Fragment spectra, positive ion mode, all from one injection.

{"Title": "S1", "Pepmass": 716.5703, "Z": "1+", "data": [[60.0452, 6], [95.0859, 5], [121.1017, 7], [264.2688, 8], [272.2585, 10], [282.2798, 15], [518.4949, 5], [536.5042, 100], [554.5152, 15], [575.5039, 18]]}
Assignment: The ion is C40H78NO9+. Likely class: Sphingolipids. (p = 0.99). tR 468 s.
Assigned peaks: 60.0452: C2H6NO+ | 95.0859: C7H11+ | 121.1017: C9H13+ | 264.2688: C18H34N+ | 272.2585: C16H34NO2+ | 282.2798: C18H36NO+ | 518.4949: C34H64NO2+ (loss of C6H14O7) | 536.5042: C34H66NO3+ (loss of C6H12O6) | 554.5152: C34H68NO4+ (loss of C6H10O5) | 575.5039: C37H67O4+ (loss of C3H11NO5)

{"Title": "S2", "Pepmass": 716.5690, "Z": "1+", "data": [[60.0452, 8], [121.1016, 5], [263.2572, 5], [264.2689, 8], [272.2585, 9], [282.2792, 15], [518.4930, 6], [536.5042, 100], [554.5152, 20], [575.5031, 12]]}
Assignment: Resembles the [M+H]+ spectrum of HexCer 34:0;O4 (m/z 734.5777); the precursor differs by -H2O. That gives C40H78NO9+. Treat the relationship as a lead only. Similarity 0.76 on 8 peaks. tR 473 s.
Assigned peaks: 264.2689: C18H34N+ | 272.2585: C16H34NO2+ | 282.2792: C18H36NO+ | 518.4930: C34H64NO2+ (loss of C6H14O7) | 536.5042: C34H66NO3+ (loss of C6H12O6)

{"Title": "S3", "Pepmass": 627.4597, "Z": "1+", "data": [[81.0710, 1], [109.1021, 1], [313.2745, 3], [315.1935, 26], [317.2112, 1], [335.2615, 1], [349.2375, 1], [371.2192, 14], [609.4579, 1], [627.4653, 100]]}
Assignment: Unknown. tR 489 s.

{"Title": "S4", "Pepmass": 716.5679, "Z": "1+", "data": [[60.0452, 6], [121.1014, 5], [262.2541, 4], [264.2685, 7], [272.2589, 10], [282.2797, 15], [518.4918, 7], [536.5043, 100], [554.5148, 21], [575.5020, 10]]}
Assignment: The ion is C40H78NO9+. Likely class: Sphingolipids. (p = 0.99). tR 454 s.
Assigned peaks: 60.0452: C2H6NO+ | 121.1014: C9H13+ | 264.2685: C18H34N+ | 272.2589: C16H34NO2+ | 282.2797: C18H36NO+ | 518.4918: C34H64NO2+ (loss of C6H14O7) | 536.5043: C34H66NO3+ (loss of C6H12O6) | 554.5148: C34H68NO4+ (loss of C6H10O5) | 575.5020: C37H67O4+ (loss of C3H11NO5)

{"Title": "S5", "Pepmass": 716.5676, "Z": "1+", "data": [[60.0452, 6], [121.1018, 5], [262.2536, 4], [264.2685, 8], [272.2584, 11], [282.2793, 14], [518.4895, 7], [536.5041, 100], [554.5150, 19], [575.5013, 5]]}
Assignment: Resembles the [M+H]+ spectrum of HexCer 34:0;O4 (m/z 734.5777); the precursor differs by -H2O. That gives C40H78NO9+. Treat the relationship as a lead only. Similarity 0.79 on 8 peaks. tR 451 s.
Assigned peaks: 264.2685: C18H34N+ | 272.2584: C16H34NO2+ | 282.2793: C18H36NO+ | 536.5041: C34H66NO3+ (loss of C6H12O6)

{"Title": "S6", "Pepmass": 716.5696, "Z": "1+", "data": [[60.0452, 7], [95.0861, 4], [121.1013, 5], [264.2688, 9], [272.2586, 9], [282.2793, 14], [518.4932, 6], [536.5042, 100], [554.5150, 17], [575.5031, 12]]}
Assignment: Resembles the [M+H]+ spectrum of HexCer 34:0;O4 (m/z 734.5777); the precursor differs by -H2O. That gives C40H78NO9+. The scaffold is a hypothesis. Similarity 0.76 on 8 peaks. tR 471 s.
Assigned peaks: 264.2688: C18H34N+ | 272.2586: C16H34NO2+ | 282.2793: C18H36NO+ | 518.4932: C34H64NO2+ (loss of C6H14O7) | 536.5042: C34H66NO3+ (loss of C6H12O6)

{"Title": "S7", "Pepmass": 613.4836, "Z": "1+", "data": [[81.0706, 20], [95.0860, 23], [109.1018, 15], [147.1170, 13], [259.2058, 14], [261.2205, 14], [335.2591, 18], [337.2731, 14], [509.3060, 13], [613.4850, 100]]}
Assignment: Ion C39H65O5+, likely [M+H]+ of C39H64O5; structure open. Likely class: Glycerolipids. (p = 0.94). tR 468 s.
Assigned peaks: 81.0706: C6H9+ | 95.0860: C7H11+ | 109.1018: C8H13+ | 147.1170: C11H15+ | 259.2058: C18H27O+ | 261.2205: C18H29O+ | 335.2591: C21H35O3+ | 337.2731: C21H37O3+ | 613.4850: precursor

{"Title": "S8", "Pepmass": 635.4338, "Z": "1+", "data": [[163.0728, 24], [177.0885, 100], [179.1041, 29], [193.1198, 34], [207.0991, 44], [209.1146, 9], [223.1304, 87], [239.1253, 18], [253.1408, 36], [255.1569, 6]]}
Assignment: No annotation. tR 480 s.

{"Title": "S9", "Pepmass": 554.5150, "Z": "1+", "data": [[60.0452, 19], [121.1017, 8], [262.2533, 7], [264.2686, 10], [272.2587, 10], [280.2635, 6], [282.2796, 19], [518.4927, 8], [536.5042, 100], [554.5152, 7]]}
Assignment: The ion is C34H68NO4+. Likely class: Sphingolipids. (p = 1.00). tR 470 s.
Assigned peaks: 60.0452: C2H6NO+ | 121.1017: C9H13+ | 262.2533: C18H32N+ | 264.2686: C18H34N+ | 272.2587: C16H34NO2+ | 280.2635: C18H34NO+ | 282.2796: C18H36NO+ | 518.4927: C34H64NO2+ (loss of 2 H2O) | 536.5042: C34H66NO3+ (loss of H2O) | 554.5152: precursor

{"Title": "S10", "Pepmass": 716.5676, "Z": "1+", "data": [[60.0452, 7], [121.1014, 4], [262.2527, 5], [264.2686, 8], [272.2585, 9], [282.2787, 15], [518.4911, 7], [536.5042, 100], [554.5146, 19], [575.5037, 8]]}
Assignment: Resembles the [M+H]+ spectrum of HexCer 34:0;O4 (m/z 734.5777); the precursor differs by -H2O. That gives C40H78NO9+. The link is tentative. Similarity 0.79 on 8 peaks. tR 452 s.
Assigned peaks: 264.2686: C18H34N+ | 272.2585: C16H34NO2+ | 282.2787: C18H36NO+ | 518.4911: C34H64NO2+ (loss of C6H14O7) | 536.5042: C34H66NO3+ (loss of C6H12O6)

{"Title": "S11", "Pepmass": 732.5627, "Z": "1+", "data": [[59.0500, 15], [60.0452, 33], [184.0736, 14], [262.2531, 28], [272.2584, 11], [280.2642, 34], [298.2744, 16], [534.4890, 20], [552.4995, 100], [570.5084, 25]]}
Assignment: Ion C40H78NO10+, likely [M+H]+ of C40H77NO10; structure open. Likely class: Sphingolipids. (p = 0.98). tR 469 s.
Assigned peaks: 59.0500: C3H7O+ | 60.0452: C2H6NO+ | 184.0736: C9H12O4+• | 262.2531: C18H32N+ | 272.2584: C16H34NO2+ | 280.2642: C18H34NO+ | 298.2744: C18H36NO2+ | 534.4890: C34H64NO3+ (loss of C6H14O7) | 552.4995: C34H66NO4+ (loss of C6H12O6) | 570.5084: C34H68NO5+ (loss of C6H10O5)

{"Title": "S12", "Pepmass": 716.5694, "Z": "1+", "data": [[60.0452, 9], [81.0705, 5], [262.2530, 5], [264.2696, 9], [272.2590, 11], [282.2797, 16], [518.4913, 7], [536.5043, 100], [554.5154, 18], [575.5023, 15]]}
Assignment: The ion is C40H78NO9+. Likely class: Sphingolipids. (p = 0.99). tR 458 s.
Assigned peaks: 60.0452: C2H6NO+ | 81.0705: C6H9+ | 262.2530: C18H32N+ | 264.2696: C18H34N+ | 272.2590: C16H34NO2+ | 282.2797: C18H36NO+ | 518.4913: C34H64NO2+ (loss of C6H14O7) | 536.5043: C34H66NO3+ (loss of C6H12O6) | 554.5154: C34H68NO4+ (loss of C6H10O5) | 575.5023: C37H67O4+ (loss of C3H11NO5)

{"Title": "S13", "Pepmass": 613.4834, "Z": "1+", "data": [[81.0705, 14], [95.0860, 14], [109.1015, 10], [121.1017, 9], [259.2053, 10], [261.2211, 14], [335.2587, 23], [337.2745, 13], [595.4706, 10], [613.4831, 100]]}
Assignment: Ion C39H65O5+, likely [M+H]+ of C39H64O5; structure open. Likely class: Glycerolipids. (p = 0.97). tR 457 s.
Assigned peaks: 81.0705: C6H9+ | 95.0860: C7H11+ | 109.1015: C8H13+ | 121.1017: C9H13+ | 259.2053: C18H27O+ | 261.2211: C18H29O+ | 335.2587: C21H35O3+ | 337.2745: C21H37O3+ | 595.4706: C39H63O4+ (loss of H2O) | 613.4831: precursor

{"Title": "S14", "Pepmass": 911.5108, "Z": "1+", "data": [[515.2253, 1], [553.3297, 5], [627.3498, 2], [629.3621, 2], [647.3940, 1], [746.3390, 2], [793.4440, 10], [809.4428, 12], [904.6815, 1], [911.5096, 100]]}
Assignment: No confident match or formula. tR 488 s.

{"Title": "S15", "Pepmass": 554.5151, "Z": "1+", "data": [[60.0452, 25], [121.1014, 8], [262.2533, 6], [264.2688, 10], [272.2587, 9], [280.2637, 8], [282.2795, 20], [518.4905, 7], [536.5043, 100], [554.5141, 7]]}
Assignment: The ion is C34H68NO4+. Likely class: Sphingolipids. (p = 1.00). tR 473 s.
Assigned peaks: 60.0452: C2H6NO+ | 121.1014: C9H13+ | 262.2533: C18H32N+ | 264.2688: C18H34N+ | 272.2587: C16H34NO2+ | 280.2637: C18H34NO+ | 282.2795: C18H36NO+ | 536.5043: C34H66NO3+ (loss of H2O) | 554.5141: precursor

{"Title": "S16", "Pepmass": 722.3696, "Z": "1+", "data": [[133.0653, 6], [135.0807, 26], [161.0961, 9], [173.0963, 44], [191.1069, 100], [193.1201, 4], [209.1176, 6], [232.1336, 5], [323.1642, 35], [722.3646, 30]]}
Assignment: Not annotated. tR 472 s.

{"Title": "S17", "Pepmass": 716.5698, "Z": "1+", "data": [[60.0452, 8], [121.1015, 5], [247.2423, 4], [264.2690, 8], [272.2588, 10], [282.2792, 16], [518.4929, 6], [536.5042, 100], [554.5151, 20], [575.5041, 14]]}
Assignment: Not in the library, but it fragments like HexCer 34:0;O4 offset by -18.0106 = -H2O. Ion formula C40H78NO9+. The scaffold is a hypothesis. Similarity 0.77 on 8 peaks. tR 470 s.
Assigned peaks: 247.2423: C18H31+ | 264.2690: C18H34N+ | 272.2588: C16H34NO2+ | 282.2792: C18H36NO+ | 518.4929: C34H64NO2+ (loss of C6H14O7) | 536.5042: C34H66NO3+ (loss of C6H12O6)

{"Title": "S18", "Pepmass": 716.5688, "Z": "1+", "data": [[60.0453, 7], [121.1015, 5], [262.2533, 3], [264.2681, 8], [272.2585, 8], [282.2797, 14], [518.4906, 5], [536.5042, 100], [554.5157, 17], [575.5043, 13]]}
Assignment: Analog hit: HexCer 34:0;O4 | [M+H]+ | delta -18.0106 | -H2O. That gives C40H78NO9+. The link is tentative. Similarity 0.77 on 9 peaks. tR 456 s.
Assigned peaks: 264.2681: C18H34N+ | 272.2585: C16H34NO2+ | 282.2797: C18H36NO+ | 536.5042: C34H66NO3+ (loss of C6H12O6)

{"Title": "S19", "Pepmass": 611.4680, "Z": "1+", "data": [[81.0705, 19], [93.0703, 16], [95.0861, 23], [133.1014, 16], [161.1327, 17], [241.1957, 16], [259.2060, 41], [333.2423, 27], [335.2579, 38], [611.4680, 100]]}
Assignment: Level 3: related to DG 36:6, with -H2 (-2.0157 Da). Likely C39H62O5, observed as [M+H]+. Treat the relationship as a lead only. tR 494 s.
Assigned peaks: 81.0705: C6H9+ | 93.0703: C7H9+ | 95.0861: C7H11+ | 133.1014: C10H13+ | 161.1327: C12H17+ | 259.2060: C18H27O+ | 333.2423: C21H33O3+ | 335.2579: C21H35O3+ | 611.4680: precursor

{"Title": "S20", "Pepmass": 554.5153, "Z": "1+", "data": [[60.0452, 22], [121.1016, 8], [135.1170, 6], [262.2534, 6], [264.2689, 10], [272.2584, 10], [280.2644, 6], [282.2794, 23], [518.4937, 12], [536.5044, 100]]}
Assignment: The ion is C34H68NO4+. Likely class: Sphingolipids. (p = 1.00). tR 469 s.
Assigned peaks: 60.0452: C2H6NO+ | 121.1016: C9H13+ | 135.1170: C10H15+ | 262.2534: C18H32N+ | 264.2689: C18H34N+ | 272.2584: C16H34NO2+ | 280.2644: C18H34NO+ | 282.2794: C18H36NO+ | 518.4937: C34H64NO2+ (loss of 2 H2O) | 536.5044: C34H66NO3+ (loss of H2O)

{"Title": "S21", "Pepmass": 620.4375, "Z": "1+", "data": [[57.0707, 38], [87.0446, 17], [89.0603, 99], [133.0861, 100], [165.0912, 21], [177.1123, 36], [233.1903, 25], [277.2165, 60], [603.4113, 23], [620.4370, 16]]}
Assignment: Level 3: related to the [M+NH4]+ ion of Nonoxynol-9, CCCCCCCCCc1ccc(OCCOCCOCCOCCOCCOCCOCCOCCOCCO)cc1, with -CH2 (-14.0157 Da). Likely C32H58O10, observed as [M+NH4]+. Likely change: one CH2 fewer (demethylated form or lower homolog). The link is tentative. tR 490 s.
Assigned peaks: 57.0707: C4H9+ | 87.0446: C4H7O2+ | 89.0603: C4H9O2+ | 133.0861: C6H13O3+ | 165.0912: C10H13O2+ | 177.1123: C8H17O4+ | 233.1903: C16H25O+ | 277.2165: C18H29O2+ | 603.4113: C32H59O10+ (loss of NH3) | 620.4370: precursor

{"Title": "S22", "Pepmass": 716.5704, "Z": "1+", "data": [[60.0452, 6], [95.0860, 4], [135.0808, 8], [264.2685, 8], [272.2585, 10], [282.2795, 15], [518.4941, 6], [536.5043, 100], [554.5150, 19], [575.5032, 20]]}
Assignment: The ion is C40H78NO9+. Likely class: Sphingolipids. (p = 0.99). tR 466 s.
Assigned peaks: 60.0452: C2H6NO+ | 95.0860: C7H11+ | 135.0808: C9H11O+ | 264.2685: C18H34N+ | 272.2585: C16H34NO2+ | 282.2795: C18H36NO+ | 518.4941: C34H64NO2+ (loss of C6H14O7) | 536.5043: C34H66NO3+ (loss of C6H12O6) | 554.5150: C34H68NO4+ (loss of C6H10O5) | 575.5032: C37H67O4+ (loss of C3H11NO5)

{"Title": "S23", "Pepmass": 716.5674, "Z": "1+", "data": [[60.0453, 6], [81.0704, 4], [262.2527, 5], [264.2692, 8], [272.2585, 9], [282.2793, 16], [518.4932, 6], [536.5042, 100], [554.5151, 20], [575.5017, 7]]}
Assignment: The ion is C40H78NO9+. Likely class: Sphingolipids. (p = 0.99). tR 449 s.
Assigned peaks: 60.0453: C2H6NO+ | 81.0704: C6H9+ | 262.2527: C18H32N+ | 264.2692: C18H34N+ | 272.2585: C16H34NO2+ | 282.2793: C18H36NO+ | 518.4932: C34H64NO2+ (loss of C6H14O7) | 536.5042: C34H66NO3+ (loss of C6H12O6) | 554.5151: C34H68NO4+ (loss of C6H10O5) | 575.5017: C37H67O4+ (loss of C3H11NO5)

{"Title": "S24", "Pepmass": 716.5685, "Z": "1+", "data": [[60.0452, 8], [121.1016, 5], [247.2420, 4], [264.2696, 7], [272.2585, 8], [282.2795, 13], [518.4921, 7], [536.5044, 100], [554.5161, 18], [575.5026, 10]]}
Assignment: The ion is C40H78NO9+. Likely class: Sphingolipids. (p = 0.99). tR 455 s.
Assigned peaks: 60.0452: C2H6NO+ | 121.1016: C9H13+ | 247.2420: C18H31+ | 264.2696: C18H34N+ | 272.2585: C16H34NO2+ | 282.2795: C18H36NO+ | 518.4921: C34H64NO2+ (loss of C6H14O7) | 536.5044: C34H66NO3+ (loss of C6H12O6) | 554.5161: C34H68NO4+ (loss of C6H10O5) | 575.5026: C37H67O4+ (loss of C3H11NO5)

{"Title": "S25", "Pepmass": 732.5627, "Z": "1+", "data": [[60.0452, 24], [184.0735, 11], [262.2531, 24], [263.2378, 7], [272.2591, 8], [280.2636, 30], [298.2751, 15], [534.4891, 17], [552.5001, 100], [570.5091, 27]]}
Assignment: Ion C40H78NO10+, likely [M+H]+ of C40H77NO10; structure open. Likely class: Sphingolipids. (p = 0.98). tR 468 s.
Assigned peaks: 60.0452: C2H6NO+ | 184.0735: C9H12O4+• | 262.2531: C18H32N+ | 263.2378: C18H31O+ | 272.2591: C16H34NO2+ | 280.2636: C18H34NO+ | 298.2751: C18H36NO2+ | 534.4891: C34H64NO3+ (loss of C6H14O7) | 552.5001: C34H66NO4+ (loss of C6H12O6) | 570.5091: C34H68NO5+ (loss of C6H10O5)

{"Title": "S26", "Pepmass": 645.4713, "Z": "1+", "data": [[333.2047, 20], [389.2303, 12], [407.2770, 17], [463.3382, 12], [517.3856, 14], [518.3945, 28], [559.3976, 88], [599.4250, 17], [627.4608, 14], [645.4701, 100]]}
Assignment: Ion C37H66NaO7+, likely [M+Na]+ of C37H66O7; structure open. Likely class: Fatty Acyls. (p = 0.92). tR 472 s.
Possible structures for C37H66O7 [M+Na]+ (probability): Bullatacin, CCCCCCCCCCC(O)C1CCC(C2CCC(C(O)CCCCCCCCCCC(O)CC3=CC(C)OC3=O)O2)O1 0.17 | Squamocin, CCCCCCC(O)CCCC(O)C1CCC(C2CCC(C(O)CCCCCCCCCCCCC3=CC(C)OC3=O)O2)O1 0.10 | Bullatacinone, CCCCCCCCCCC(O)C1CCC(C2CCC(C(O)CCCCCCCCCCC3CC(CC(C)=O)C(=O)O3)O2)O1 0.10 | Squamostatin-D, CCCCCCCCCCC(O)C1CCC(C(O)CCC(O)C2CCC(CCCCCCCCCC3=CC(C)OC3=O)O2)O1 0.09 | gigantetronenin, CCCCCCCCCCCCC=CCCC(O)C(O)CCC(O)C1CCC(CCCCCC(O)CC2=CC(C)OC2=O)O1 0.04 | something else 0.50
Assigned peaks: 389.2303: C21H34NaO5+ | 407.2770: C22H40NaO5+ | 463.3382: C26H48NaO5+ (loss of C11H18O2) | 517.3856: C30H54NaO5+ (loss of C7H12O2) | 627.4608: C37H64NaO6+ (loss of H2O) | 645.4701: precursor

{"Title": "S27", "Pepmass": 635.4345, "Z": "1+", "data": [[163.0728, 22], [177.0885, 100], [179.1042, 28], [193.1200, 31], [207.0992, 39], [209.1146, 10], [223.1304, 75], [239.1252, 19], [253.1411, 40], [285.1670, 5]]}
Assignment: Not annotated. tR 474 s.

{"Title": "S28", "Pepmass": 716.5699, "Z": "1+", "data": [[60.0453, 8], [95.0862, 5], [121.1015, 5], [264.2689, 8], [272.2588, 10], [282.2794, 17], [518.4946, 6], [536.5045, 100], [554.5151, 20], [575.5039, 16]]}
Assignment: Level 3: related to HexCer 34:0;O4, with -H2O (-18.0106 Da). That gives C40H78NO9+. Treat the relationship as a lead only. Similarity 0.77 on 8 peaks. tR 469 s.
Assigned peaks: 264.2689: C18H34N+ | 272.2588: C16H34NO2+ | 282.2794: C18H36NO+ | 518.4946: C34H64NO2+ (loss of C6H14O7) | 536.5045: C34H66NO3+ (loss of C6H12O6)

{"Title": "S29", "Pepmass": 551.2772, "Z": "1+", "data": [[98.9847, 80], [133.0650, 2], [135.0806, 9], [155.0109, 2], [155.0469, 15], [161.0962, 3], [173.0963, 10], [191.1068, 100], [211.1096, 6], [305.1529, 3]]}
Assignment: Ion C29H44O8P+, likely [M+H]+ of C29H43O8P; structure open. (p = 0.91). tR 484 s.
Possible structures for C29H43O8P [M+H]+ (probability): CCCCOP(=O)(OCCCC)OCC(O)COc1ccc(C(C)(C)c2ccc(OCC3CO3)cc2)cc1 (in silico) 0.20 | something else 0.80
Assigned peaks: 98.9847: H4O4P+ | 135.0806: C9H11O+ | 155.0469: C4H12O4P+ | 173.0963: C12H13O+ | 191.1068: C12H15O2+ | 211.1096: C8H20O4P+

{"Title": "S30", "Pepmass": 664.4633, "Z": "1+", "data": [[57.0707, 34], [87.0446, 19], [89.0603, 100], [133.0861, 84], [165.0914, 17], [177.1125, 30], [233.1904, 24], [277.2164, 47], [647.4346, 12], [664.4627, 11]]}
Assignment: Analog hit: Nonoxynol-9 | CCCCCCCCCc1ccc(OCCOCCOCCOCCOCCOCCOCCOCCOCCO)cc1 | [M+NH4]+ | delta +30.0106 | +CH2O. So [M+NH4]+ of C34H62O11. The scaffold is a hypothesis. tR 489 s.
Assigned peaks: 57.0707: C4H9+ | 87.0446: C4H7O2+ | 89.0603: C4H9O2+ | 133.0861: C6H13O3+ | 165.0914: C10H13O2+ | 177.1125: C8H17O4+ | 277.2164: C18H29O2+ | 647.4346: C34H63O11+ (loss of NH3) | 664.4627: precursor

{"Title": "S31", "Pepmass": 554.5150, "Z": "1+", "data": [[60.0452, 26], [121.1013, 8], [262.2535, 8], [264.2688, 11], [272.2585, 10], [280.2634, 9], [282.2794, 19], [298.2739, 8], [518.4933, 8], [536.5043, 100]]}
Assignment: The ion is C34H68NO4+. Likely class: Sphingolipids. (p = 1.00). tR 474 s.
Assigned peaks: 60.0452: C2H6NO+ | 121.1013: C9H13+ | 262.2535: C18H32N+ | 264.2688: C18H34N+ | 272.2585: C16H34NO2+ | 280.2634: C18H34NO+ | 282.2794: C18H36NO+ | 298.2739: C18H36NO2+ | 518.4933: C34H64NO2+ (loss of 2 H2O) | 536.5043: C34H66NO3+ (loss of H2O)

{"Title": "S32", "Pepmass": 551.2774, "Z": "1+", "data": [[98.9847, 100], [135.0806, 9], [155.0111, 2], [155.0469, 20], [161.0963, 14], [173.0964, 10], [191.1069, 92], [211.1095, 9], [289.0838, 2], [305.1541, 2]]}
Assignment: The ion is C29H44O8P+. (p = 0.91). tR 485 s.
Assigned peaks: 98.9847: H4O4P+ | 135.0806: C9H11O+ | 155.0469: C4H12O4P+ | 161.0963: C11H13O+ | 173.0964: C12H13O+ | 191.1069: C12H15O2+ | 211.1095: C8H20O4P+

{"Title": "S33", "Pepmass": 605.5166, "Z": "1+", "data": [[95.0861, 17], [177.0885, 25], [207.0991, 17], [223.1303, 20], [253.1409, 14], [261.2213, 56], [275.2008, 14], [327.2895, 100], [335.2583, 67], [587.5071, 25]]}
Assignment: Ion C38H69O5+, likely [M+H]+ of C38H68O5; structure open. Likely class: Glycerolipids. (p = 0.93). tR 458 s.
Assigned peaks: 95.0861: C7H11+ | 261.2213: C18H29O+ | 275.2008: C18H27O2+ | 327.2895: C20H39O3+ | 335.2583: C21H35O3+ | 587.5071: C38H67O4+ (loss of H2O)

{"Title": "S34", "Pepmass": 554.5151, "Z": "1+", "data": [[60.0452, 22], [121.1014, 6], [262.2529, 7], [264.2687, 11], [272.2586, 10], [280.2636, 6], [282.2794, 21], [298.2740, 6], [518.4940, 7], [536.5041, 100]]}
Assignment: The ion is C34H68NO4+. Likely class: Sphingolipids. (p = 1.00). tR 471 s.
Assigned peaks: 60.0452: C2H6NO+ | 121.1014: C9H13+ | 262.2529: C18H32N+ | 264.2687: C18H34N+ | 272.2586: C16H34NO2+ | 280.2636: C18H34NO+ | 282.2794: C18H36NO+ | 298.2740: C18H36NO2+ | 518.4940: C34H64NO2+ (loss of 2 H2O) | 536.5041: C34H66NO3+ (loss of H2O)

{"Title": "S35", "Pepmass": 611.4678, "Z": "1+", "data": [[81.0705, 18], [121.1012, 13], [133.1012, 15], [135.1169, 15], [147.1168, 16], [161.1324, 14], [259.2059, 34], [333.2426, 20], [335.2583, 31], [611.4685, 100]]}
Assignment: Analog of DG 36:6; mass difference -2.0157, -H2. Likely C39H62O5, observed as [M+H]+. The link is tentative. tR 496 s.
Assigned peaks: 81.0705: C6H9+ | 121.1012: C9H13+ | 133.1012: C10H13+ | 135.1169: C10H15+ | 147.1168: C11H15+ | 161.1324: C12H17+ | 259.2059: C18H27O+ | 333.2426: C21H33O3+ | 335.2583: C21H35O3+ | 611.4685: precursor

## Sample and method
Organism: Penstemon hirsutus
Acquired on: Orbitrap Fusion
Setting: botanical garden, adult live plants
Material: stem
Dataset: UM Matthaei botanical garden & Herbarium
